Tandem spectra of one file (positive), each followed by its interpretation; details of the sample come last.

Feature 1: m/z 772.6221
184.074 100 C5H15NO4P+
712.637 22
631.675 12
504.397 9
713.617 7
Interpretation: Level 3: PC O-36:2 | C44H86NO7P | [M+H]+. Eluted at 1364 s.

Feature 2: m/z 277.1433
149.024 100 C8H5O3+ loss of C8H16O
277.143 14 C16H21O4+ precursor
175.076 12 C11H11O2+ loss of C5H10O2
203.071 12 C12H11O3+ loss of C4H10O
221.081 5 C12H13O4+ loss of C4H8
161.060 3
Interpretation: Likely formula C16H20O4 ([M+H]+, ion C16H21O4+). Eluted at 232 s.

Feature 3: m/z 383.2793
121.065 100 C8H9O+
165.091 93 C10H13O2+
271.154 88 C14H23O5+ loss of C8H16
133.086 49
209.117 26 C12H17O3+ loss of C10H22O2
277.216 19 C18H29O2+ loss of C4H10O3
233.190 17 C16H25O+ loss of C6H14O4
147.081 14 C10H11O+
177.112 9
183.102 8 C10H15O3+
227.128 6 C12H19O4+ loss of C10H20O
93.070 4
Interpretation: Composition C22H39O5+; not identified further. Eluted at 379 s.

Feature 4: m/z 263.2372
263.237 100 C18H31O+ precursor
245.227 20 C18H29+ loss of H2O
109.101 10 C8H13+ loss of C10H18O
132.138 10
95.085 9 C7H11+ loss of C11H20O
123.117 7 C9H15+ loss of C9H16O
137.133 5 C10H17+ loss of C8H14O
165.164 4 C12H21+ loss of C6H10O
149.133 4 C11H17+ loss of C7H14O
135.117 3 C10H15+ loss of C8H16O
151.148 3 C11H19+ loss of C7H12O
121.101 3 C9H13+ loss of C9H18O
161.133 3 C12H17+ loss of C6H14O
163.148 3 C12H19+ loss of C6H12O
Interpretation: Composition C18H31O+; not identified further. Eluted at 500 s.

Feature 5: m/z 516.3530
117.055 100 C5H9O3+
277.217 29 C18H29O2+
165.091 18 C10H13O2+
233.190 15 C16H25O+
161.081 13 C7H13O4+
121.065 9 C8H9O+
457.234 9
209.117 7 C12H17O3+
516.352 6 C27H50NO8+ precursor
387.202 5 C19H31O8+ loss of C8H19N
147.081 4 C10H11O+
133.086 4
131.070 3
104.107 3
Interpretation: Likely formula C27H46O8 ([M+NH4]+, ion C27H50NO8+). Eluted at 386 s.
Possible structures for C27H46O8 [M+NH4]+ (probability): COC(=O)COCCOCCOCCOCCOCCOc1ccc(C(C)(C)CC(C)(C)C)cc1 (in silico) 0.23 | none of these 0.77

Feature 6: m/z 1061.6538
483.249 100
104.107 46 C5H14NO+
542.323 33
146.982 4 C2H5NaO4P+
Interpretation: Composition C52H100N2NaO14P2+; not identified further. Eluted at 415 s.

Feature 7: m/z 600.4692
133.086 100 C6H13O3+
177.112 28 C8H17O4+
117.091 11 C6H13O2+
257.248 5 C16H33O2+
97.101 4 C7H13+
131.070 4 C6H11O3+
221.139 4 C10H21O5+
111.117 4
Interpretation: Polidocanol, CCCCCCCCCCCCOCCOCCOCCOCCOCCOCCOCCOCCOCCO or a close isomer (C30H62O10, [M+NH4]+). Class: Organooxygen compounds. Eluted at 428 s.
Possible structures for C30H62O10 [M+NH4]+ (probability): Polidocanol, CCCCCCCCCCCCOCCOCCOCCOCCOCCOCCOCCOCCOCCO 0.91 | none of these 0.09

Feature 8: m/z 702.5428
339.290 100 C21H39O3+
313.274 53 C19H37O3+
364.262 15 C18H39NO4P+
390.277 8 C20H41NO4P+
266.285 7 C18H36N+
95.085 4
292.301 3
Interpretation: Composition C39H77NO7P+; not identified further. Class: Glycerophospholipids. Eluted at 1305 s.

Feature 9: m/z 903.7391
903.743 100 C57H100NaO6+ precursor
623.503 16
621.487 13
601.520 12 C39H69O4+
599.505 9 C39H67O4+
625.518 5
624.505 4
603.536 4 C39H71O4+
602.523 3
622.490 3
619.472 3 C39H64NaO4+
597.488 2 C39H65O4+
600.509 2
95.085 2 C7H11+
Interpretation: Likely formula C57H100O6 ([M+Na]+, ion C57H100NaO6+). Eluted at 1647 s.

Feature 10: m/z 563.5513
282.280 100 C18H36NO+
247.242 32 C18H31+
265.253 31 C18H33O+
97.101 11 C7H13+
95.085 11 C7H11+
149.133 10 C11H17+
111.117 10 C8H15+
135.117 9 C10H15+
114.091 8 C6H12NO+
121.102 8 C9H13+
163.148 7 C12H19+
109.101 6 C8H13+
123.117 6 C9H15+
142.123 6 C8H16NO+
Interpretation: Composition C36H71N2O2+; not identified further. Eluted at 577 s.

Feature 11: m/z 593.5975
327.350 100
310.265 52
575.589 34 C38H75N2O+ loss of H2O
Interpretation: Ion formula probably C38H77N2O2+. Eluted at 1435 s.
Possible structures for C38H76N2O2 [M+H]+ (probability): CCCCCCCCCCCCCCCCCC(=O)NCCNC(=O)CCCCCCCCCCCCCCCCC 0.33 | none of these 0.67

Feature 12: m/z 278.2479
261.222 100 C18H29O+ loss of NH3
278.248 99 C18H32NO+ precursor
243.211 36 C18H27+ loss of H2O + NH3
123.117 17 C9H15+ loss of C9H17NO
109.101 15 C8H13+ loss of C10H19NO
95.085 14 C7H11+ loss of C11H21NO
163.148 11 C12H19+ loss of C6H13NO
149.133 10 C11H17+ loss of C7H15NO
137.133 10 C10H17+ loss of C8H15NO
135.117 9 C10H15+ loss of C8H17NO
121.101 7 C9H13+ loss of C9H19NO
177.164 7 C13H21+ loss of C5H11NO
173.133 6
151.148 5 C11H19+ loss of C7H13NO
Interpretation: Composition C18H32NO+; not identified further. Eluted at 448 s.

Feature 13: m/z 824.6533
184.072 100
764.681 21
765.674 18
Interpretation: Level 3: PC O-40:4 | C48H90NO7P | [M+H]+. Eluted at 1380 s.

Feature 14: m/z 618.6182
264.269 100 C18H34N+
250.254 23 C17H32N+
282.280 20 C18H36NO+
252.269 13 C17H34N+
268.264 4 C17H34NO+
Interpretation: Composition C41H80NO2+; not identified further. Class: Sphingolipids. Eluted at 1496 s.

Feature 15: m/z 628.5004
133.086 100 C6H13O3+
177.112 30 C8H17O4+
325.212 15
117.091 10 C6H13O2+
326.215 6
97.101 5 C7H13+
131.071 4 C6H11O3+
111.117 4 C8H15+
221.138 4 C10H21O5+
285.279 4 C18H37O2+
Interpretation: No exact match. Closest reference: Polidocanol, CCCCCCCCCCCCOCCOCCOCCOCCOCCOCCOCCOCCOCCO ([M+NH4]+ 600.4681), shifted by +28.0313 (+C2H4). Formula C32H66O10, [M+NH4]+. Treat the relationship as a lead only. Eluted at 510 s.

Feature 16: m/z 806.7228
535.460 100 C33H61NO4+•
549.489 36 C35H65O4+
521.459 17 C33H61O4+
563.517 17
547.479 13
533.520 12
577.520 10 C37H69O4+
507.473 9
509.471 8
561.495 7
789.707 7
591.545 3
Interpretation: Composition C50H96NO6+; not identified further. Eluted at 1628 s.

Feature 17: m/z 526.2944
181.026 100 C5H10O5P+
385.275 79 C25H37O3+ loss of C2H8NO4P
125.000 44 C2H6O4P+
163.016 25 C5H8O4P+
467.257 24 C25H40O6P+ loss of C2H5NO
354.280 13 C24H36NO+ loss of C3H9O6P
184.074 13 C5H15NO4P+
119.086 13 C9H11+
133.101 10 C10H13+
235.037 10 C8H12O6P+
91.054 9 C7H7+
131.086 9 C10H11+
93.070 9 C7H9+
105.070 8 C8H9+
Interpretation: Composition C27H45NO7P+; not identified further. Eluted at 405 s.

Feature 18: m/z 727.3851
669.332 100 C36H42FN8O4+ loss of C2H6N2
727.384 42 C38H48FN10O4+ precursor
613.269 35 C32H34FN8O4+ loss of C6H14N2
369.182 6
123.042 3
Interpretation: Ion C38H48FN10O4+; neutral C38H47FN10O4, RDBE 20; structure open. Eluted at 495 s.

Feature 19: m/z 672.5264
133.086 100 C6H13O3+
177.112 37 C8H17O4+
117.091 12 C6H13O2+
285.279 8 C18H37O2+
489.356 8
613.349 7
221.138 6 C10H21O5+
97.101 5 C7H13+
184.074 5
131.070 5 C6H11O3+
111.117 4
329.305 4
655.501 4
241.254 4
Interpretation: Likely formula C34H70O11 ([M+NH4]+, ion C34H74NO11+). Eluted at 502 s.
Possible structures for C34H70O11 [M+NH4]+ (probability): CCCCCCCCCCCCCCOCCOCCOCCOCCOCCOCCOCCOCCOCCOCCO 0.49 | none of these 0.51

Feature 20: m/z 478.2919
337.274 100 C21H37O3+ loss of C2H8NO4P
419.257 75 C21H40O6P+ loss of C2H5NO
163.016 16 C5H8O4P+
125.000 8 C2H6O4P+
306.280 8 C20H36NO+ loss of C3H9O6P
181.026 7 C5H10O5P+
184.074 5 C5H15NO4P+
95.085 4
155.011 4
263.237 4
109.101 4
97.065 3
99.044 3
Interpretation: Composition C23H45NO7P+; not identified further. Eluted at 432 s.

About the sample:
Source: Homo sapiens
Acquired on: LTQ Velos ETD
Study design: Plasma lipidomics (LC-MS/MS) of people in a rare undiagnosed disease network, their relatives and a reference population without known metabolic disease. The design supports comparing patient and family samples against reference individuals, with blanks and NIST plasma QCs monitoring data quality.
Method: LC-MS/MS lipidomics positive mode
Clinical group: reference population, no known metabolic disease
Material: blood plasma
Data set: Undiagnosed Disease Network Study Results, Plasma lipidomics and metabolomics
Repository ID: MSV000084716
